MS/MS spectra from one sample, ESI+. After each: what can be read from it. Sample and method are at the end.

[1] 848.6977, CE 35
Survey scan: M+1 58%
* 93.0698: 222 "C7H9+"
* 95.0854: 315 "C7H11+"
* 107.0854: 239 "C8H11+"
* 109.1011: 227 "C8H13+"
* 121.1011: 272
* 135.1168: 207
* 147.1168: 138 "C11H15+"
* 261.2216: 181 "C18H29O+"
* 277.2166: 330 "C18H29O2+"
* 293.2115: 646 "C18H29O3+"
* 339.2901: 139 "C21H39O3+"
* 519.4420: 999 "C33H59O4+"
* 521.4579: 364 "C33H61O4+"
* 531.4052: 183 "C33H55O5+"
* 547.3992: 137 "C33H55O6+"
* 548.4036: 275
* 549.4128: 708 "C33H57O6+"
* 559.4366: 211 "C35H59O5+"
* 571.4733: 151 "C37H63O4+"
* 575.4316: 239 "C35H59O6+"
* 577.4478: 136 "C35H61O6+"
* 587.4682: 192 "C37H63O5+"
* 603.4634: 161 "C37H63O6+"
* 603.5361: 212 "C39H71O4+"
* 605.4783: 138 "C37H65O6+"
* 605.5437: 151
* 631.4938: 176 "C39H67O6+"
* 797.6663: 221
ID: Ion C51H94NO8+; neutral C51H90O8, RDBE 7; structure open. Observed at 9.0 min.

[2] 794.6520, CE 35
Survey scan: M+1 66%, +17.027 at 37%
* 93.0699: 33
* 95.0856: 75 "C7H11+"
* 97.1012: 29
* 107.0856: 16
* 109.1013: 49 "C8H13+"
* 111.0805: 61 "C7H11O+"
* 121.1013: 45
* 123.1169: 19
* 135.1169: 38
* 139.0755: 23
* 149.1326: 21
* 157.0861: 83 "C8H13O3+"
* 175.0968: 121 "C8H15O4+"
* 213.1125: 529 "C11H17O4+"
* 239.1283: 52 "C13H19O4+"
* 247.2427: 17
* 265.2530: 48 "C18H33O+"
* 339.2902: 35
* 385.3116: 20
* 403.3217: 17
* 421.3326: 23
* 477.3589: 182 "C29H49O5+"
* 495.3694: 999 "C29H51O6+"
* 503.3744: 37
* 521.3848: 62 "C31H53O6+"
* 577.5189: 36
* 603.5359: 373 "C39H71O4+"
* 759.6147: 438 "C47H83O7+ loss of H2O + NH3"
ID: C47H88NO8+; most likely C47H84O8 as [M+NH4]+. No structure assigned. Class: Glycerolipids. Observed at 9.0 min.

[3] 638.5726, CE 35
* 79.0542: 15
* 81.0698: 81 "C6H9+"
* 83.0855: 80 "C6H11+"
* 85.1011: 23
* 87.0440: 29
* 89.0597: 155
* 90.0630: 12
* 93.0698: 25
* 95.0855: 109 "C7H11+"
* 97.0648: 11
* 97.1012: 74 "C7H13+"
* 107.0855: 25
* 109.1012: 51 "C8H13+"
* 111.1168: 30
* 117.0910: 14
* 121.1012: 52
* 123.1168: 15
* 133.0860: 99
* 134.0893: 11
* 135.1168: 51
* 149.1325: 22
* 177.1123: 41
* 221.1386: 17
* 247.2422: 28
* 265.2528: 55 "C18H33O+"
* 339.2901: 614 "C21H39O3+"
* 603.5355: 999 "C39H71O4+ loss of H2O + NH3"
ID: Best ion formula, uncertain: C39H76NO5+. Observed at 9.1 min.

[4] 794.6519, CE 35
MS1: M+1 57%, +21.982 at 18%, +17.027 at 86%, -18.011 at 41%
* 93.0700: 49 "C7H9+"
* 95.0855: 107 "C7H11+"
* 97.1012: 31
* 107.0855: 30
* 109.1012: 61 "C8H13+"
* 111.0805: 54 "C7H11O+"
* 121.1012: 45
* 129.0912: 23
* 135.1169: 33
* 137.0962: 47 "C9H13O+"
* 139.0754: 45 "C8H11O2+"
* 157.0861: 66 "C8H13O3+"
* 175.0967: 135 "C8H15O4+"
* 213.1124: 508 "C11H17O4+"
* 239.1281: 80 "C13H19O4+"
* 247.2425: 29
* 265.2526: 64 "C18H33O+"
* 339.2902: 33
* 477.3580: 134 "C29H49O5+"
* 493.3527: 34
* 495.3690: 999 "C29H51O6+"
* 503.3745: 65
* 521.3835: 139 "C31H53O6+"
* 575.5036: 24
* 577.5190: 91 "C37H69O4+"
* 603.5354: 319 "C39H71O4+"
* 605.5486: 27
* 759.6137: 474 "C47H83O7+ loss of H2O + NH3"
ID: C47H88NO8+; most likely C47H84O8 as [M+NH4]+. No structure assigned. Class: Glycerolipids. Observed at 9.1 min.

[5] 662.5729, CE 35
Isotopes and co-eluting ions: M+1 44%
* 79.0542: 48 "C6H7+"
* 85.1013: 91 "C6H13+"
* 87.0441: 56 "C4H7O2+"
* 89.0597: 168
* 91.0544: 91 "C7H7+"
* 93.0700: 67 "C7H9+"
* 95.0855: 131 "C7H11+"
* 105.0698: 59 "C8H9+"
* 119.0857: 72 "C9H11+"
* 130.9779: 50
* 133.0861: 129
* 133.1012: 86
* 154.8855: 54
* 175.1116: 57 "C12H15O+"
* 189.1646: 52 "C14H21+"
* 203.1798: 164 "C15H23+"
* 232.1333: 50 "C14H18NO2+"
* 246.3083: 51
* 269.2268: 158 "C20H29+"
* 280.2780: 57
* 287.2376: 212 "C20H31O+"
* 296.8893: 47
* 341.3058: 999 "C21H41O3+"
* 361.2748: 166 "C23H37O3+"
* 377.2160: 66
* 627.5375: 152 "C41H71O4+ loss of H2O + NH3"
ID: Lipid: DG 18:0_20:4 (C41H72O5, [M+NH4]+). Chain lengths come from the fragments; sn-positions and double-bond positions are open. Observed at 9.2 min.

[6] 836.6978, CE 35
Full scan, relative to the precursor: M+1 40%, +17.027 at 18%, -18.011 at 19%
* 89.0597: 928
* 93.0698: 115 "C7H9+"
* 95.0855: 336 "C7H11+"
* 97.1012: 114 "C7H13+"
* 107.0856: 111 "C8H11+"
* 109.1011: 180 "C8H13+"
* 117.0911: 192 "C6H13O2+"
* 121.1012: 212
* 133.0860: 941
* 135.1170: 190
* 170.1174: 118 "C9H16NO2+"
* 177.1124: 327
* 196.1334: 139 "C11H18NO2+"
* 221.1387: 234
* 227.1279: 210 "C12H19O4+"
* 261.2223: 161 "C18H29O+"
* 277.2154: 141 "C18H29O2+"
* 339.2912: 246 "C24H37N+•"
* 507.4419: 477 "C32H59O4+"
* 509.3840: 178 "C30H53O6+"
* 519.4016: 112
* 535.3997: 134 "C32H55O6+"
* 536.4009: 144
* 537.4153: 999 "C32H57O6+"
* 554.3508: 200
* 603.5358: 600 "C39H71O4+"
* 605.5490: 141 "C39H73O4+"
* 801.6588: 241 "C50H89O7+ loss of H2O + NH3"
ID: The ion is C50H94NO8+. Class: Glycerolipids. Observed at 9.2 min.

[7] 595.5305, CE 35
* 81.0699: 150 "C6H9+"
* 87.0442: 211 "C4H7O2+"
* 89.0597: 453
* 95.0857: 169 "C7H11+"
* 133.0857: 175
* 247.2429: 149 "C18H31+"
* 263.0198: 135
* 264.2690: 172
* 265.2542: 151
* 265.2720: 267
* 313.2743: 838 "C19H37O3+"
* 339.2902: 701 "C21H39O3+"
* 493.9010: 133
* 557.1895: 138
* 577.5202: 999 "C37H69O4+ loss of H2O"
* 595.5292: 191 "C37H71O5+ precursor"
ID: C37H71O5+; most likely C37H70O5 as [M+H]+. No structure assigned. Class: Glycerolipids. Observed at 9.2 min.

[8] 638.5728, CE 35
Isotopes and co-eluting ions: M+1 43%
* 79.0542: 21
* 81.0698: 77 "C6H9+"
* 83.0854: 78 "C6H11+"
* 89.0597: 24
* 93.0698: 36
* 95.0854: 80 "C7H11+"
* 97.1011: 67 "C7H13+"
* 107.0855: 20
* 109.1011: 51 "C8H13+"
* 111.1167: 27
* 121.1012: 61
* 123.1169: 14
* 133.0859: 12
* 135.1168: 50
* 149.1325: 31
* 163.1486: 12
* 247.2423: 24
* 265.2531: 45 "C18H33O+"
* 339.2902: 999 "C21H39O3+"
* 603.5357: 578 "C39H71O4+ loss of H2O + NH3"
ID: Level 3: DG 18:1_18:1 | C39H72O5 | [M+NH4]+. Observed at 9.2 min.

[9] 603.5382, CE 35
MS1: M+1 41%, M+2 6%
* 79.0543: 22 "C6H7+"
* 81.0698: 117 "C6H9+"
* 83.0854: 79 "C6H11+"
* 85.1011: 19 "C6H13+"
* 89.0596: 23
* 93.0699: 23 "C7H9+"
* 95.0854: 129 "C7H11+"
* 97.1011: 37 "C7H13+"
* 107.0855: 21 "C8H11+"
* 109.1011: 46 "C8H13+"
* 111.1168: 31 "C8H15+"
* 121.1011: 57
* 123.1171: 27 "C9H15+"
* 133.0857: 20
* 135.1167: 44
* 149.1324: 18 "C11H17+"
* 177.1122: 17
* 265.2528: 72 "C18H33O+"
* 391.8651: 14
* 433.7131: 15
* 453.9023: 17
* 603.5356: 999 "C39H71O4+ precursor"
ID: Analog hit: DG 34:1 | [M+H-H2O]+ | delta +26.0157 | +C2H2. (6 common, 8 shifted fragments) That gives C39H71O4+. The formula is firmer than the structure. Co-elutes with scan 6, which gives this ion as a fragment: possibly formed in the source. Observed at 9.2 min.

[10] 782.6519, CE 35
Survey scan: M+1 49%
* 95.0855: 58 "C7H11+"
* 97.1012: 75 "C7H13+"
* 109.1012: 34
* 125.0961: 101 "C8H13O+"
* 126.0995: 45
* 189.1123: 86 "C9H17O4+"
* 190.1158: 37
* 227.1280: 290 "C12H19O4+"
* 228.1314: 189
* 229.1337: 58
* 252.2690: 76 "C17H34N+"
* 264.2688: 999 "C18H34N+"
* 282.2796: 92 "C18H36NO+"
* 483.3673: 57 "C28H51O6+"
* 484.3723: 136
* 485.3759: 132
* 492.3776: 79
* 493.3810: 89
* 509.3848: 93 "C30H53O6+"
* 510.3878: 307
* 511.3912: 328
* 577.5187: 39
* 578.5231: 108
* 579.5264: 198
* 586.5928: 118 "C40H76NO+"
* 604.6036: 215 "C40H78NO2+"
* 749.6211: 363
* 766.6559: 231
ID: HexCer 18:1;O2/22:1, C46H87NO8, [M+H]+; hexosylceramide by its class-specific fragments. Observed at 9.2 min.

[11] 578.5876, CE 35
* 80.0545: 29
* 81.0698: 41 "C6H9+"
* 83.0854: 52 "C6H11+"
* 85.1013: 40
* 87.0440: 91 "C4H7O2+"
* 89.0596: 336
* 90.0630: 27
* 95.0855: 49 "C7H11+"
* 97.1011: 31
* 111.9220: 21
* 117.0912: 30
* 131.0702: 24
* 133.0859: 194
* 136.8803: 18
* 145.1592: 18
* 177.1121: 82
* 221.1388: 36
* 266.2844: 999 "C18H36N+"
* 282.9268: 21
* 283.1751: 26
* 284.2948: 105 "C18H38NO+"
* 312.3264: 311 "C20H42NO+"
* 378.8447: 23
* 435.0266: 20
* 485.5688: 19
* 511.4015: 22
* 560.5770: 463 "C38H74NO+ loss of H2O"
* 578.5881: 350 "C38H76NO2+ precursor"
ID: The ion is C38H76NO2+. Observed at 9.3 min.
Chance of each structure for C38H75NO2 [M+H]+: N-[(E,2S,3R)-3-hydroxyoctadec-4-en-2-yl]icosanamide, CCCCCCCCCCCCCC=CC(O)C(C)NC(=O)CCCCCCCCCCCCCCCCCCC 24% | other 76%

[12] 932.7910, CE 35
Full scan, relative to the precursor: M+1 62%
* 95.0854: 155 "C7H11+"
* 107.0855: 96 "C8H11+"
* 109.1010: 98 "C8H13+"
* 121.1011: 115
* 135.1168: 114
* 147.1166: 48 "C11H15+"
* 149.1325: 82 "C11H17+"
* 243.2110: 55 "C18H27+"
* 261.2216: 94 "C18H29O+"
* 277.2164: 155 "C18H29O2+"
* 279.2318: 85 "C18H31O2+"
* 339.2909: 133 "C21H39O3+"
* 353.2699: 64 "C21H37O4+"
* 575.5060: 56 "C37H67O4+"
* 589.4839: 52 "C37H65O5+"
* 597.4886: 92
* 599.5049: 118 "C39H67O4+"
* 601.5203: 556 "C39H69O4+"
* 603.5351: 173 "C39H71O4+"
* 613.4827: 116
* 615.4994: 999 "C39H67O5+"
* 617.5146: 926 "C39H69O5+"
* 618.5187: 45
* 619.5257: 87
* 631.4957: 48 "C39H67O6+"
* 773.6244: 72
* 879.7431: 210 "C57H99O6+ loss of 2 H2O + NH3"
* 897.7546: 99 "C57H101O7+ loss of H2O + NH3"
ID: Best ion formula, uncertain: C57H106NO8+. Observed at 9.3 min.

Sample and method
Source: Homo sapiens
Acquired on: Obitrap ID-X Tribrid
Study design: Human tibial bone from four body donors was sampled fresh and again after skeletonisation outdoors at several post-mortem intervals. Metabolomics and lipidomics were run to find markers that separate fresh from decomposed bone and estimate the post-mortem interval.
Run details: decomposition stage: Fresh; method: reversed-phase C18, positive ESI, lipidomics; material: tibial bone; time: 2-10 days (fresh, pre-placement); clinical group: deceased body donor
Data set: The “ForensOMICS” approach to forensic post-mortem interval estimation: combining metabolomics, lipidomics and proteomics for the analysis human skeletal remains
